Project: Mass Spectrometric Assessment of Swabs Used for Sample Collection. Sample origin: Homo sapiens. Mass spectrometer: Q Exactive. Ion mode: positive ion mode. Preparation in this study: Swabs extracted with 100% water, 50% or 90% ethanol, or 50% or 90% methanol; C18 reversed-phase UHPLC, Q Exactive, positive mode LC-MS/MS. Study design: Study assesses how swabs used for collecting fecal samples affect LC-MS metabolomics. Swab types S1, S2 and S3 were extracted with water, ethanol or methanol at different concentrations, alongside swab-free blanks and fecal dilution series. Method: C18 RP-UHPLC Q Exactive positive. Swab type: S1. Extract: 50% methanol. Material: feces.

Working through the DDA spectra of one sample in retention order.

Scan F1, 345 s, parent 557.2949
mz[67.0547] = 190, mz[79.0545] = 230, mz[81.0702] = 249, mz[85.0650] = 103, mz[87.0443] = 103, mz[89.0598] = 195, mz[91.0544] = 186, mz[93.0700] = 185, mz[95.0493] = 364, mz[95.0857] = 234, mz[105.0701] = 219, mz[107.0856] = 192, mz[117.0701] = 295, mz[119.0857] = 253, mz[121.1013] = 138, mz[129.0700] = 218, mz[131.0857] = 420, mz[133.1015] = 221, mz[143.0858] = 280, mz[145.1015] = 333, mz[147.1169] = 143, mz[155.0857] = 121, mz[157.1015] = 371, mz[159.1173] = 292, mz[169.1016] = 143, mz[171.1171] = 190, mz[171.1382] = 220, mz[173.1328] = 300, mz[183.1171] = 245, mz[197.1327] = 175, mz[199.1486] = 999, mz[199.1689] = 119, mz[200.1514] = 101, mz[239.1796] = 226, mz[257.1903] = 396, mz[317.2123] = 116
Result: C28H45O11+; most likely C28H44O11 as [M+H]+. No structure assigned. Confidence 0.97.
Peak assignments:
  67.0547 C5H7+
  79.0545 C6H7+
  81.0702 C6H9+
  85.0650 C5H9O+
  87.0443 C4H7O2+
  89.0598 C4H9O2+
  91.0544 C7H7+
  93.0700 C7H9+
  95.0493 C6H7O+
  95.0857 C7H11+
  105.0701 C8H9+
  107.0856 C8H11+
  117.0701 C9H9+
  119.0857 C9H11+
  121.1013 C9H13+
  129.0700 C10H9+
  131.0857 C10H11+
  143.0858 C11H11+
  145.1015 C11H13+
  147.1169 C11H15+
  155.0857 C12H11+
  157.1015 C12H13+
  159.1173 C12H15+
  169.1016 C13H13+
  171.1171 C13H15+
  171.1382 C10H19O2+
  173.1328 C13H17+
  183.1171 C14H15+
  197.1327 C15H17+
  199.1486 C15H19+
  199.1689 C12H23O2+
  239.1796 C18H23+
  257.1903 C18H25O+
  317.2123 C20H29O3+

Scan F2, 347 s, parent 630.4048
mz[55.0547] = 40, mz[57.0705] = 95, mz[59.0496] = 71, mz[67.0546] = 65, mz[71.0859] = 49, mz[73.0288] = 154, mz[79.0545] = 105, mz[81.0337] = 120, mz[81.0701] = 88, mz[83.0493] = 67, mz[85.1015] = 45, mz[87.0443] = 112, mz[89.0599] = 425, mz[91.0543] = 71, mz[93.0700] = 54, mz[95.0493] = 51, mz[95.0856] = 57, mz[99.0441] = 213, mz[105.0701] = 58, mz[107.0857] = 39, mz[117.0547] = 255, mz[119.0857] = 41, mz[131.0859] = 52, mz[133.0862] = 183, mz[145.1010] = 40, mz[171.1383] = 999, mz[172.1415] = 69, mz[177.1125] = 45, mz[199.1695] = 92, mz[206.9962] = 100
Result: C29H60NO13+; most likely C29H56O13 as [M+NH4]+. No structure assigned. Class: Carboxylic acids and derivatives. Confidence 0.96.
Peak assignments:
  55.0547 C4H7+
  57.0705 C4H9+
  59.0496 C3H7O+
  67.0546 C5H7+
  71.0859 C5H11+
  73.0288 C3H5O2+
  79.0545 C6H7+
  81.0337 C5H5O+
  81.0701 C6H9+
  83.0493 C5H7O+
  85.1015 C6H13+
  87.0443 C4H7O2+
  89.0599 C4H9O2+
  91.0543 C7H7+
  93.0700 C7H9+
  95.0493 C6H7O+
  95.0856 C7H11+
  99.0441 C5H7O2+
  105.0701 C8H9+
  117.0547 C5H9O3+
  119.0857 C9H11+
  131.0859 C10H11+
  171.1383 C10H19O2+
  199.1695 C12H23O2+
Chance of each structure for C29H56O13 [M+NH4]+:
  CCCCCCCC(=O)OCCOCCOCCOCCOCCOCCOCCOCCOCCOCCC(=O)O: 42%
  CCCCCCCC(=O)OCCOCCOCCOCCOCCOCCOCCOCCOCCOCC(=O)OC: 14%
  CCCCC(CC)C(=O)OCCOCCOCCOCCOCCOCCOCCOCCOCCOCCC(=O)O: 8%
  something else: 36%

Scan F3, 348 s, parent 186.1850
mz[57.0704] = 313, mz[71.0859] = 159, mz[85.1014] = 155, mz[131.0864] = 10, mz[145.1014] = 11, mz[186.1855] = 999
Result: The ion is C11H24NO+. Confidence 1.00.
Peak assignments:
  57.0704 C4H9+
  71.0859 C5H11+
  85.1014 C6H13+
  186.1855 C11H24NO+ precursor

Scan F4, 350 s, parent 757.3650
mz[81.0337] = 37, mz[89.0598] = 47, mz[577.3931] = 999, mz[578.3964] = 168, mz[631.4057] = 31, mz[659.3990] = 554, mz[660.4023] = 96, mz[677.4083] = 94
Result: Unknown.

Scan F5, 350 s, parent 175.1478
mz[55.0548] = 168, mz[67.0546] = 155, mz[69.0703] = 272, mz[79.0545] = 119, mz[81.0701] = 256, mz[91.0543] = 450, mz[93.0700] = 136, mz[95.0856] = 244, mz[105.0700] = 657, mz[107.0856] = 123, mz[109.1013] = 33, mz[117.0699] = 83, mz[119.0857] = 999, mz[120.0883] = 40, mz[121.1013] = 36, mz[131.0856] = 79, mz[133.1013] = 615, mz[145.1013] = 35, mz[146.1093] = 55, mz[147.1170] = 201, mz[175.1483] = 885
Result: The ion is C13H19+. Confidence 1.00.
Peak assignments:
  55.0548 C4H7+
  67.0546 C5H7+
  69.0703 C5H9+
  79.0545 C6H7+ (loss of C7H12)
  81.0701 C6H9+ (loss of C7H10)
  91.0543 C7H7+ (loss of C6H12)
  93.0700 C7H9+ (loss of C6H10)
  95.0856 C7H11+ (loss of C6H8)
  105.0700 C8H9+ (loss of C5H10)
  107.0856 C8H11+ (loss of C5H8)
  117.0699 C9H9+ (loss of C4H10)
  119.0857 C9H11+ (loss of C4H8)
  131.0856 C10H11+ (loss of C3H8)
  147.1170 C11H15+ (loss of C2H4)
  175.1483 C13H19+ precursor

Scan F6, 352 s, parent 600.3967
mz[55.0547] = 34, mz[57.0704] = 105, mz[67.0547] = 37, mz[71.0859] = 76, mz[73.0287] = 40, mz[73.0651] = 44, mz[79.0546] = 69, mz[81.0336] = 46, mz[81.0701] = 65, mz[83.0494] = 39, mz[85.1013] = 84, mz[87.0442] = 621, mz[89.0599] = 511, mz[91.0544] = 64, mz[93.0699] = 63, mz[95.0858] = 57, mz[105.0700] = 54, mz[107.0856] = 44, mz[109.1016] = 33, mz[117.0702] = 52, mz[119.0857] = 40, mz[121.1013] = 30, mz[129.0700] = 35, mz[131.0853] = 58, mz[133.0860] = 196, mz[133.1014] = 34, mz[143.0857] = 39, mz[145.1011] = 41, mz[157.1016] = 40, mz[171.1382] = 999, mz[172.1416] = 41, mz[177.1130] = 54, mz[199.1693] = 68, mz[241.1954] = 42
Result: C28H58NO12+; most likely C28H54O12 as [M+NH4]+. No structure assigned. Confidence 0.91.
Peak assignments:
  57.0704 C4H9+
  71.0859 C5H11+
  73.0287 C3H5O2+
  73.0651 C4H9O+
  79.0546 C6H7+
  81.0336 C5H5O+
  81.0701 C6H9+
  85.1013 C6H13+
  87.0442 C4H7O2+
  89.0599 C4H9O2+
  91.0544 C7H7+
  93.0699 C7H9+
  95.0858 C7H11+
  105.0700 C8H9+
  107.0856 C8H11+
  117.0702 C9H9+
  131.0853 C10H11+
  145.1011 C11H13+
  171.1382 C10H19O2+
  199.1693 C12H23O2+
  241.1954 C18H25+
Chance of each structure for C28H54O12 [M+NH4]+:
  CCCCCCCC(=O)OCCOCCOCCOCCOCCOCCOCCOCCOCCOC(C)=O: 10%
  CCCCCCCC(=O)OCCOCCOCCOCCOCCOCCOCCOCCOCCC(=O)OC: 9%
  CCCCC(CC)C(=O)OCCOCCOCCOCCOCCOCCOCCOCCOCCOC(C)=O: 5%
  something else: 76%

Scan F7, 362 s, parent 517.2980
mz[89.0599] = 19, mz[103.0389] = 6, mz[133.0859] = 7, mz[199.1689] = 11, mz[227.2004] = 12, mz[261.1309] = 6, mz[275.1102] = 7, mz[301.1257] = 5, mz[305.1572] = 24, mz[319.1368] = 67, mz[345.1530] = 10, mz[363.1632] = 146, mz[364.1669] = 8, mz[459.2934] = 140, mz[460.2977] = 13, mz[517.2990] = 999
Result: C24H46NaO10+; most likely C24H46O10 as [M+Na]+. No structure assigned. Confidence 0.99.
Peak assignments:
  89.0599 C4H9O2+
  199.1689 C12H23O2+
  227.2004 C14H27O2+
  275.1102 C10H20NaO7+
  305.1572 C12H26NaO7+
  319.1368 C12H24NaO8+
  345.1530 C14H26NaO8+
  363.1632 C14H28NaO9+
  459.2934 C22H44NaO8+ (loss of C2H2O2)
  517.2990 C24H46NaO10+ precursor
Chance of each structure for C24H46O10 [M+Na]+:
  CCCCCCCCCC(=O)OCCOCCOCCOCCOCCOCCOCC(=O)O: 45%
  something else: 55%

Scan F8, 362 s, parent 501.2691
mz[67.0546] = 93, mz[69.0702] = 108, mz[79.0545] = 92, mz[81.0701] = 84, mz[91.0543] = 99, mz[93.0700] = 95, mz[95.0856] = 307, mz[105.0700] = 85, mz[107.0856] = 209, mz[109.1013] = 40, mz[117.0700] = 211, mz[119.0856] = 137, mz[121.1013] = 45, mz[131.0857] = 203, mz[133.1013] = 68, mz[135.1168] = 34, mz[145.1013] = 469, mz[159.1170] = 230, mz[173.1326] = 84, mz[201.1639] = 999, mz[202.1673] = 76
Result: Tentative composition C25H41O10+. Confidence 0.88.
Peak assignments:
  67.0546 C5H7+
  69.0702 C5H9+
  79.0545 C6H7+
  81.0701 C6H9+
  91.0543 C7H7+
  93.0700 C7H9+
  95.0856 C7H11+
  105.0700 C8H9+
  107.0856 C8H11+
  109.1013 C8H13+
  117.0700 C9H9+
  119.0856 C9H11+
  121.1013 C9H13+
  131.0857 C10H11+
  145.1013 C11H13+
  159.1170 C12H15+
  173.1326 C13H17+
  201.1639 C15H21+

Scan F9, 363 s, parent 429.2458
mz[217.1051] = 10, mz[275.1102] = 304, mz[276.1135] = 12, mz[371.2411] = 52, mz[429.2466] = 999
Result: C20H38NaO8+; most likely C20H38O8 as [M+Na]+. No structure assigned. Confidence 0.99.
Peak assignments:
  275.1102 C10H20NaO7+
  371.2411 C18H36NaO6+ (loss of C2H2O2)
  429.2466 C20H38NaO8+ precursor
Chance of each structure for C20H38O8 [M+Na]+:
  CCCCCCCCCC(=O)OCCOCCOCCOCCOCC(=O)O: 46%
  something else: 54%

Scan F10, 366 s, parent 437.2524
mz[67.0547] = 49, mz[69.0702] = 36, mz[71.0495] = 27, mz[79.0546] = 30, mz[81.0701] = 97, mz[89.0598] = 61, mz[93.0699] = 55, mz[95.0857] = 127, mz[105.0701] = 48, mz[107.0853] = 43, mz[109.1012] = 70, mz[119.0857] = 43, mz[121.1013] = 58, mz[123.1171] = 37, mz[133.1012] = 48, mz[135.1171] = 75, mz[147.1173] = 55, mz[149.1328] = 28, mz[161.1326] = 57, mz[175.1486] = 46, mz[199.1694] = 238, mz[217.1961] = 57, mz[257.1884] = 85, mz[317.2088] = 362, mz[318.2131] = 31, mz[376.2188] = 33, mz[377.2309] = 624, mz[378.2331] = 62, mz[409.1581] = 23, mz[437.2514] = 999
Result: C22H38NaO7+; most likely C22H38O7 as [M+Na]+. No structure assigned. Confidence 0.96.
Peak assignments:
  67.0547 C5H7+
  69.0702 C5H9+
  71.0495 C4H7O+
  79.0546 C6H7+
  81.0701 C6H9+
  89.0598 C4H9O2+
  93.0699 C7H9+
  95.0857 C7H11+
  105.0701 C8H9+
  107.0853 C8H11+
  109.1012 C8H13+
  119.0857 C9H11+
  121.1013 C9H13+
  123.1171 C9H15+
  135.1171 C10H15+
  147.1173 C11H15+
  149.1328 C11H17+
  161.1326 C12H17+
  175.1486 C13H19+
  199.1694 C12H23O2+
  217.1961 C16H25+
  257.1884 C16H26NaO+
  317.2088 C18H30NaO3+
  377.2309 C20H34NaO5+ (loss of C2H4O2)
  437.2514 C22H38NaO7+ precursor

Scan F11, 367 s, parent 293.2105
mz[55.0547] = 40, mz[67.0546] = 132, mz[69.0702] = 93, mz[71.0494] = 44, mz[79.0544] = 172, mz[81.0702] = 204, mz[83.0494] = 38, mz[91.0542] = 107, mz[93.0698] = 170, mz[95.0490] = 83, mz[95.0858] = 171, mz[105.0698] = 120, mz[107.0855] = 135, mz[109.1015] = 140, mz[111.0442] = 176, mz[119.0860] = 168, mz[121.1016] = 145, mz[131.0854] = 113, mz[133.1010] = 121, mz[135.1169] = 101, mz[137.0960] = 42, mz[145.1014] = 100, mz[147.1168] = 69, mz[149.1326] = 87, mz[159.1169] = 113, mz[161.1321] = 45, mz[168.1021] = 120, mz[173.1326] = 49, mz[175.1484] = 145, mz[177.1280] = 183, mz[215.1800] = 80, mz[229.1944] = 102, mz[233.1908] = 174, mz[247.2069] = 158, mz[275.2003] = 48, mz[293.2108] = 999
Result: The ion is C18H29O3+. Confidence 1.00.
Peak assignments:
  55.0547 C4H7+
  67.0546 C5H7+
  69.0702 C5H9+
  71.0494 C4H7O+
  79.0544 C6H7+
  81.0702 C6H9+
  83.0494 C5H7O+
  91.0542 C7H7+
  93.0698 C7H9+
  95.0490 C6H7O+
  95.0858 C7H11+
  105.0698 C8H9+
  107.0855 C8H11+
  109.1015 C8H13+
  111.0442 C6H7O2+
  119.0860 C9H11+
  121.1016 C9H13+
  131.0854 C10H11+
  135.1169 C10H15+
  137.0960 C9H13O+
  145.1014 C11H13+
  147.1168 C11H15+
  149.1326 C11H17+
  159.1169 C12H15+
  161.1321 C12H17+
  173.1326 C13H17+
  175.1484 C13H19+
  177.1280 C12H17O+
  215.1800 C16H23+ (loss of C2H6O3)
  229.1944 C17H25+ (loss of CH2O2 + H2O)
  233.1908 C16H25O+ (loss of C2H4O2)
  275.2003 C18H27O2+ (loss of H2O)
  293.2108 C18H29O3+ precursor

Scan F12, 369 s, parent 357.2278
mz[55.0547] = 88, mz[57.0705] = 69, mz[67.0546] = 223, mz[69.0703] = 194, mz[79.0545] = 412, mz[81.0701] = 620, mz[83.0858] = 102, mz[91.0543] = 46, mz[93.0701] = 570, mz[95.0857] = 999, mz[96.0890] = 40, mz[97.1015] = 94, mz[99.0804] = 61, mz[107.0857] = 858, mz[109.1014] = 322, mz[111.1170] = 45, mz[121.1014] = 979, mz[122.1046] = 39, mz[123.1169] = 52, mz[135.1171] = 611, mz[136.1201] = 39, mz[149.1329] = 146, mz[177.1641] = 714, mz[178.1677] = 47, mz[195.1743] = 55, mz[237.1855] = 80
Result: C19H33O6+; most likely C19H32O6 as [M+H]+. No structure assigned. Confidence 0.98.
Peak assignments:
  55.0547 C4H7+
  57.0705 C4H9+
  67.0546 C5H7+
  69.0703 C5H9+
  79.0545 C6H7+
  81.0701 C6H9+
  83.0858 C6H11+
  91.0543 C7H7+
  93.0701 C7H9+
  95.0857 C7H11+
  97.1015 C7H13+
  99.0804 C6H11O+
  107.0857 C8H11+
  109.1014 C8H13+
  111.1170 C8H15+
  121.1014 C9H13+
  123.1169 C9H15+
  135.1171 C10H15+
  149.1329 C11H17+
  177.1641 C13H21+
  195.1743 C13H23O+
  237.1855 C15H25O2+

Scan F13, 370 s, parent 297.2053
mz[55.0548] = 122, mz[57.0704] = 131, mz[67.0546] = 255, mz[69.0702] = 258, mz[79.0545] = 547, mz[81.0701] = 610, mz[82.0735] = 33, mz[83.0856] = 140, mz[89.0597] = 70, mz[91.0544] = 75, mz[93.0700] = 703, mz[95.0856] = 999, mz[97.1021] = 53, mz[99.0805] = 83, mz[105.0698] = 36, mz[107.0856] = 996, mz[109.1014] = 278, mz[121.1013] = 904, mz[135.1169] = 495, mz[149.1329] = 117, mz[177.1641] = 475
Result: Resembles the [M+H]+ spectrum of Sclareolide (CC1(C)CCCC2(C)C1CCC1(C)OC(=O)CC12, m/z 251.2006); the precursor differs by +CH2O2. So [M+H]+ of C17H28O4. Treat the relationship as a lead only.
Peak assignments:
  55.0548 C4H7+
  57.0704 C4H9+
  67.0546 C5H7+
  69.0702 C5H9+
  79.0545 C6H7+
  81.0701 C6H9+
  83.0856 C6H11+
  91.0544 C7H7+
  93.0700 C7H9+
  95.0856 C7H11+
  105.0698 C8H9+
  107.0856 C8H11+
  109.1014 C8H13+
  121.1013 C9H13+
  135.1169 C10H15+
  149.1329 C11H17+

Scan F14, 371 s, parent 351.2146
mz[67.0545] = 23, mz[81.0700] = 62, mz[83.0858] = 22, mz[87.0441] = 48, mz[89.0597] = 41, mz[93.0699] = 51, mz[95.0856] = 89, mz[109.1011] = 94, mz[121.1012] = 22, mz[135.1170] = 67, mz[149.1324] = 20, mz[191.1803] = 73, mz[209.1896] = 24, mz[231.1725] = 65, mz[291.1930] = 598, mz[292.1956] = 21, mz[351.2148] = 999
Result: C18H32NaO5+; most likely C18H32O5 as [M+Na]+. No structure assigned. Confidence 0.96.
Peak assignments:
  81.0700 C6H9+
  87.0441 C4H7O2+
  93.0699 C7H9+
  95.0856 C7H11+
  109.1011 C8H13+
  135.1170 C10H15+
  191.1803 C14H23+
  231.1725 C14H24NaO+
  291.1930 C16H28NaO3+ (loss of C2H4O2)
  351.2148 C18H32NaO5+ precursor

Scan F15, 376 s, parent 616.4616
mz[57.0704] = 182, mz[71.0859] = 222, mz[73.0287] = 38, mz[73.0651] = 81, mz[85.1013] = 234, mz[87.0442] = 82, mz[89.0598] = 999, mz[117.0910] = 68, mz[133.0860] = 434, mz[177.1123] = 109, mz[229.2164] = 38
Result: Level 3: related to the [M+NH4]+ ion of Polidocanol, CCCCCCCCCCCCOCCOCCOCCOCCOCCOCCOCCOCCOCCO, with +O (+15.9949 Da). Ion C30H66NO11+, neutral C30H62O11. Probably an extra oxygen (hydroxylated or oxidized form); the site is not known. The scaffold is a hypothesis.
Peak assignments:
  57.0704 C4H9+
  71.0859 C5H11+
  73.0651 C4H9O+
  85.1013 C6H13+
  87.0442 C4H7O2+
  89.0598 C4H9O2+
  117.0910 C6H13O2+
  229.2164 C14H29O2+

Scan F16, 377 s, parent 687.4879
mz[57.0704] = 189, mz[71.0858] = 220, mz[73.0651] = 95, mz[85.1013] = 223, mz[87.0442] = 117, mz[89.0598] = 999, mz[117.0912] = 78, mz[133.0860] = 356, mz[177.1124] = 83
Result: The ion is C34H71O13+. Confidence 0.96.
Peak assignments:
  57.0704 C4H9+
  71.0858 C5H11+
  73.0651 C4H9O+
  85.1013 C6H13+
  87.0442 C4H7O2+
  89.0598 C4H9O2+
  117.0912 C6H13O2+

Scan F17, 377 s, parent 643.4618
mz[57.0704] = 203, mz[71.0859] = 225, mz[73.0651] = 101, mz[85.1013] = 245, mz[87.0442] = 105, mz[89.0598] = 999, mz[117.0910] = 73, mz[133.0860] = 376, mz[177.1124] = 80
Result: The ion is C32H67O12+. Confidence 0.98.
Peak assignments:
  57.0704 C4H9+
  71.0859 C5H11+
  73.0651 C4H9O+
  85.1013 C6H13+
  87.0442 C4H7O2+
  89.0598 C4H9O2+
  117.0910 C6H13O2+

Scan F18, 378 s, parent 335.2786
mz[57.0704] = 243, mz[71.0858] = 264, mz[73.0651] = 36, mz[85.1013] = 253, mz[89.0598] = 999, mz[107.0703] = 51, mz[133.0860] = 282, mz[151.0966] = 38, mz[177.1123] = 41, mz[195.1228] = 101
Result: The ion is C18H39O5+. Confidence 1.00.
Peak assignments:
  57.0704 C4H9+
  71.0858 C5H11+
  85.1013 C6H13+
  107.0703 C4H11O3+
  195.1228 C8H19O5+
